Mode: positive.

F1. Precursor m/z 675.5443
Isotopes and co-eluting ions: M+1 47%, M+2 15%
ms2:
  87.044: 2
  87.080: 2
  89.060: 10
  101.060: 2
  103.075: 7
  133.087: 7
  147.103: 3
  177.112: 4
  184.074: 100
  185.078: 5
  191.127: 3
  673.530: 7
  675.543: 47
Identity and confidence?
[M+H]+ of SM 32:1;O2, C37H75N2O6P (rule-based lipid annotation). Only the total of carbons and double bonds is known. Retention 5.5 min. Collision energy 20.
Peak formulas, by exact mass: 675.543 C37H76N2O6P+ precursor | 184.074 C5H15NO4P+ | 103.075 C5H11O2+

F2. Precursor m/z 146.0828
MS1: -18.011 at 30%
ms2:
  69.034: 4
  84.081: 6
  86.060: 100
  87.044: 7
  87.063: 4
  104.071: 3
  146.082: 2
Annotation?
4-acetamidobutanoate, C6H11NO3, [M+H]+, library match (level 2). SMILES CC(=O)NCCCC(=O)O Isomers are not excluded. Compound class: Carboxylic acids and derivatives. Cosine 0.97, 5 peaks. Retention 5.6 min. Collision energy 20.
Peak formulas, by exact mass: 146.082 C6H12NO3+ precursor | 104.071 C4H10NO2+ loss of C2H2O | 87.044 C4H7O2+ from *CCCC(=O)O | 86.060 C4H8NO+ from *CCNC(C)=O | 69.034 C4H5O+ loss of C2H7NO2

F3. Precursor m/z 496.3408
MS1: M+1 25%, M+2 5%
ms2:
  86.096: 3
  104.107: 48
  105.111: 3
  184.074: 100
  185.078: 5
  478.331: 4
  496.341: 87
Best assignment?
lysophosphatidylcholine; LPC 16:0; C24H50NO7P; [M+H]+. Branching and the place of the chain on the backbone are not determined. Retention 5.6 min. Collision energy 20.
Peak formulas, by exact mass: 496.341 C24H51NO7P+ precursor | 478.331 C24H49NO6P+ loss of H2O | 184.074 C5H15NO4P+ | 104.107 C5H14NO+

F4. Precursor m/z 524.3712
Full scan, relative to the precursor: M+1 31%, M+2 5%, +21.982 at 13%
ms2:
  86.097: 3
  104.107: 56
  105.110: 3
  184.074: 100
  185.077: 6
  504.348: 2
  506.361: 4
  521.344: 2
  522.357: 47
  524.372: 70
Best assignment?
LPC 18:0, C26H54NO7P, [M+H]+; lysophosphatidylcholine by its class-specific fragments. Retention 5.6 min. Collision energy 20.
Peak formulas, by exact mass: 524.372 C26H55NO7P+ precursor | 184.074 C5H15NO4P+ | 104.107 C5H14NO+

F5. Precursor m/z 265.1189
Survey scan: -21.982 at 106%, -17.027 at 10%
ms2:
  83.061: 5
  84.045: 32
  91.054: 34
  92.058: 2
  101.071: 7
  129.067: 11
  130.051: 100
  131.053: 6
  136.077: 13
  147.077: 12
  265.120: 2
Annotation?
Phenylacetylglutamine, NC(=O)CCC(NC(=O)Cc1ccccc1)C(=O)O; C13H16N2O4, [M+H]+. No standard was run. Likely class: Carboxylic acids and derivatives. (p = 0.96). Retention 5.6 min. Collision energy 20.
Structure candidates for C13H16N2O4 [M+H]+, most likely first: Phenylacetylglutamine, NC(=O)CCC(NC(=O)Cc1ccccc1)C(=O)O, p=0.96 | none of these, p=0.04
Peak formulas, by exact mass: 265.120 C13H17N2O4+ precursor | 147.077 C5H11N2O3+ from *NC(CCC(N)=O)C(=O)O | 136.077 C8H10NO+ from *NC(=O)Cc1ccccc1 | 130.051 C5H8NO3+ from *C(CCC(N)=O)C(=O)O | 129.067 C5H9N2O2+ | 101.071 C4H9N2O+ | 91.054 C7H7+ benzyl/tropylium | 84.045 C4H6NO+ | 83.061 C4H7N2+

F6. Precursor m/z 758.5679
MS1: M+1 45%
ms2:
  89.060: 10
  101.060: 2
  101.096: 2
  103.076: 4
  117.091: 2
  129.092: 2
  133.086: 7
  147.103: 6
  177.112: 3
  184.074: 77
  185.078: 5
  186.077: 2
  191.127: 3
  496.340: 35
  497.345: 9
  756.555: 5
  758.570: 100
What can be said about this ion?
Fragments are those of a phosphatidylcholine. Mass fits PC 34:2, C42H80NO8P, as [M+H]+. Retention 5.6 min. Collision energy 20.
Peak formulas, by exact mass: 758.570 C42H81NO8P+ precursor | 496.340 C24H51NO7P+ | 191.127 C9H19O4+ | 184.074 C5H15NO4P+ | 147.103 C7H15O3+ | 103.076 C5H11O2+

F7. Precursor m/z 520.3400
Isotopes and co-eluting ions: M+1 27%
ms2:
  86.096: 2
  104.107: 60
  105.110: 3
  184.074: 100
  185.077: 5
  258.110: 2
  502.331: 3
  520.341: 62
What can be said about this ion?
[M+H]+ of LPC 18:2, C26H50NO7P (rule-based lipid annotation). Double-bond position and branching are not determined. Retention 5.6 min. Collision energy 20.
Peak formulas, by exact mass: 520.341 C26H51NO7P+ precursor | 184.074 C5H15NO4P+ | 104.107 C5H14NO+

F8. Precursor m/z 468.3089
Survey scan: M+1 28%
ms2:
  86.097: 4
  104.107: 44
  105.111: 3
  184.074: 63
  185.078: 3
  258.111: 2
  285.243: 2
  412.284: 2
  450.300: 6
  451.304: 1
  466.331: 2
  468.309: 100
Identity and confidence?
Lipid: LPC 14:0 (C22H46NO7P, [M+H]+). Retention 5.6 min. Collision energy 20.
Peak formulas, by exact mass: 468.309 C22H47NO7P+ precursor | 450.300 C22H45NO6P+ loss of H2O | 184.074 C5H15NO4P+ | 104.107 C5H14NO+ | 86.097 C5H12N+

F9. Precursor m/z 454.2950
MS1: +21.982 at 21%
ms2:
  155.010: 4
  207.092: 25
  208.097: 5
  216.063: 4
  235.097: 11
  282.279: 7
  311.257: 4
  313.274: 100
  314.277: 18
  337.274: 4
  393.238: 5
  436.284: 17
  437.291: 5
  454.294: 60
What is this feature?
LPE 16:0, C21H44NO7P, [M+H]+; lysophosphatidylethanolamine by its class-specific fragments. Retention 5.7 min. Collision energy 20.
Peak formulas, by exact mass: 454.294 C21H45NO7P+ precursor | 436.284 C21H43NO6P+ loss of H2O | 393.238 C19H38O6P+ loss of C2H7NO | 313.274 C19H37O3+ | 311.257 C19H35O3+ | 282.279 C18H36NO+ | 235.097 C13H15O4+ | 216.063 C5H15NO6P+ | 155.010 C3H8O5P+

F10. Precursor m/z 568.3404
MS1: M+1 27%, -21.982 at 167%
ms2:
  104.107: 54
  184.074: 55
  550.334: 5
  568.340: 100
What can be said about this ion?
Lipid LPC 22:6 (C30H50NO7P, [M+H]+); chains and positions are not fixed. (p = 0.97). Retention 5.8 min. Collision energy 20.
Peak formulas, by exact mass: 568.340 C30H51NO7P+ precursor | 550.334 C30H49NO6P+ loss of H2O | 104.107 C5H14NO+

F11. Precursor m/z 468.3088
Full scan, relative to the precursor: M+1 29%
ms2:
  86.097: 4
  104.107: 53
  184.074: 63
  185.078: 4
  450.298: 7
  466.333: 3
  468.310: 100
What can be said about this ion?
Level 3: LPC 14:0 | C22H46NO7P | [M+H]+. Retention 5.9 min. Collision energy 20.
Peak formulas, by exact mass: 468.310 C22H47NO7P+ precursor | 450.298 C22H45NO6P+ loss of H2O | 184.074 C5H15NO4P+ | 104.107 C5H14NO+ | 86.097 C5H12N+

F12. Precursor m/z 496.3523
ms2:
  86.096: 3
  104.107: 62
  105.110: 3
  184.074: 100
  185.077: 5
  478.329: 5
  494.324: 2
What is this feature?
No annotation. Retention 6.1 min. Collision energy 20.

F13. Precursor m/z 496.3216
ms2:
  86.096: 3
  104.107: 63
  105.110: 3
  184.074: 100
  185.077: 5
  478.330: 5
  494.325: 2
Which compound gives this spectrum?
Not annotated. Retention 6.2 min. Collision energy 20.

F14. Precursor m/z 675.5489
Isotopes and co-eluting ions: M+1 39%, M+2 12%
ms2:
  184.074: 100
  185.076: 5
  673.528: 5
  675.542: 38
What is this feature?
Likely formula C37H75N2O6P ([M+H]+, ion C37H76N2O6P+). (p = 0.96). Retention 6.2 min. Collision energy 20.
Peak formulas, by exact mass: 675.542 C37H76N2O6P+ precursor | 184.074 C5H15NO4P+

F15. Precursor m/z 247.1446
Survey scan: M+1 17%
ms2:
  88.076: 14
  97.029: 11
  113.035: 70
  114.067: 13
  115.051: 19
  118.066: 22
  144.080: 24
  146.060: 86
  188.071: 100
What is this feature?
Composition C14H19N2O2+; not identified further. (p = 1.00). Retention 7.1 min. Collision energy 20.
Peak formulas, by exact mass: 188.071 C11H10NO2+ loss of C3H9N | 146.060 C9H8NO+ | 144.080 C10H10N+ | 118.066 C8H8N+ | 115.051 C4H7N2O2+ | 113.035 C4H5N2O2+ | 97.029 C5H5O2+ | 88.076 C4H10NO+

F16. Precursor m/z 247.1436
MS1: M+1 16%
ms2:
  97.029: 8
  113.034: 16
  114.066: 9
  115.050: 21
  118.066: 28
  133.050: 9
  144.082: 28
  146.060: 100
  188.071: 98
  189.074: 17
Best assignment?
Composition C14H19N2O2+; not identified further. Likely class: Carboxylic acids and derivatives. (p = 1.00). Retention 7.1 min. Collision energy 20.
Peak formulas, by exact mass: 188.071 C11H10NO2+ loss of C3H9N | 146.060 C9H8NO+ | 144.082 C10H10N+ | 118.066 C8H8N+ | 115.050 C4H7N2O2+ | 113.034 C4H5N2O2+ | 97.029 C5H5O2+

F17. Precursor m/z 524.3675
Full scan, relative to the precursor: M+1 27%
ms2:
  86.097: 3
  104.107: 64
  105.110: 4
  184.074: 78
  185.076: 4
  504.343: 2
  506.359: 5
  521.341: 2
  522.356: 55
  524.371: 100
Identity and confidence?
Level 3: C26H54NO7P | [M+H]+ | LPC 18:0 or isomer. Class: lysophosphatidylcholine. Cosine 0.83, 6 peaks. Retention 7.2 min. Collision energy 20.
Peak formulas, by exact mass: 524.371 C26H55NO7P+ precursor | 506.359 C26H53NO6P+ loss of H2O | 184.074 C5H15NO4P+ | 104.107 C5H14NO+ | 86.097 C5H12N+

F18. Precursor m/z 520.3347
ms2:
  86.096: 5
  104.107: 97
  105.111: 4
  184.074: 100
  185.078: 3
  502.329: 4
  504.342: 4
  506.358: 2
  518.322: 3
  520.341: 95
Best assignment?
C26H50NO7P, seen as [M+H]+: LPC 18:2. Double-bond position and branching are not determined. Compound class: lysophosphatidylcholine. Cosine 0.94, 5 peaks. Retention 7.3 min. Collision energy 20.
Peak formulas, by exact mass: 520.341 C26H51NO7P+ precursor | 502.329 C26H49NO6P+ loss of H2O | 184.074 C5H15NO4P+ | 104.107 C5H14NO+ | 86.096 C5H12N+

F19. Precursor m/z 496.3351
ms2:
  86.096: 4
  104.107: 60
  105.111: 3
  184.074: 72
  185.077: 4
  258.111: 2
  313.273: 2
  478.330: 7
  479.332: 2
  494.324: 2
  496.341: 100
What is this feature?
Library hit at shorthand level: LPC 16:0 | C24H51NO7P | [M]+. (lysophosphatidylcholine). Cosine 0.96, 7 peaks. Retention 7.3 min. Collision energy 20.
Peak formulas, by exact mass: 496.341 C24H51NO7P+ precursor | 478.330 C24H49NO6P+ loss of H2O | 313.273 C19H37O3+ | 184.074 C5H15NO4P+ | 104.107 C5H14NO+ | 86.096 C5H12N+

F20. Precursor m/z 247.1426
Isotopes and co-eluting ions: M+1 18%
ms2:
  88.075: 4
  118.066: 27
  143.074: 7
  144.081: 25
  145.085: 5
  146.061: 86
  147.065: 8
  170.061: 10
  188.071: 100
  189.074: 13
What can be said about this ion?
Composition C14H19N2O2+; not identified further. Likely class: Carboxylic acids and derivatives. (p = 1.00). Retention 7.3 min. Collision energy 20.
Peak formulas, by exact mass: 188.071 C11H10NO2+ loss of C3H9N | 170.061 C11H8NO+ loss of C3H11NO | 146.061 C9H8NO+ | 144.081 C10H10N+ | 118.066 C8H8N+ | 88.075 C4H10NO+

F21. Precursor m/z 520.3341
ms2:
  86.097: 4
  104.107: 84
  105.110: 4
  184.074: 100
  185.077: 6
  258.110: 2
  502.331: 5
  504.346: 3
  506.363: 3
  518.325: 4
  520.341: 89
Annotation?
Likely formula C26H50NO7P ([M+H]+, ion C26H51NO7P+). Likely class: Glycerophospholipids. (p = 0.96). Retention 7.4 min. Collision energy 20.
Peak formulas, by exact mass: 520.341 C26H51NO7P+ precursor | 502.331 C26H49NO6P+ loss of H2O | 184.074 C5H15NO4P+ | 104.107 C5H14NO+

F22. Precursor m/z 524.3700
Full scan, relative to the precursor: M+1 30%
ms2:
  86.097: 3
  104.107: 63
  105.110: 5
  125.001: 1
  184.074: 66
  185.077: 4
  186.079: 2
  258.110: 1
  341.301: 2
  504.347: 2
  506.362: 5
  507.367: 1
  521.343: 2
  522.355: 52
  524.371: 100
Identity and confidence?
[M+H]+ of LPC 18:0, C26H54NO7P (rule-based lipid annotation). Retention 7.5 min. Collision energy 20.
Peak formulas, by exact mass: 524.371 C26H55NO7P+ precursor | 506.362 C26H53NO6P+ loss of H2O | 184.074 C5H15NO4P+ | 104.107 C5H14NO+ | 86.097 C5H12N+

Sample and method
Organism or sample type: Homo sapiens
Acquired on: Bruker Impact II QqTOF
Preparation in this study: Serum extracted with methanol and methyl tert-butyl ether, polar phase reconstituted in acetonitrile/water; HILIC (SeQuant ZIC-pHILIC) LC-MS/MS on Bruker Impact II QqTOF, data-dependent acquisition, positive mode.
Study design: Serum metabolomics of adults with NAFLD-related cirrhosis, grouped as compensated or decompensated at baseline. The study asks whether serum metabolic signatures support gut microbial signatures of hepatic decompensation.
Sample metadata: clinical group: compensated NAFLD-related cirrhosis; method: HILIC; SeQuant ZIC-pHILIC Column; Bruker Impact II QqTOF; material: serum; chromatography: HILIC; SeQuant ZIC-pHILIC Column
Title: Cirrhosis-related metabolomics study
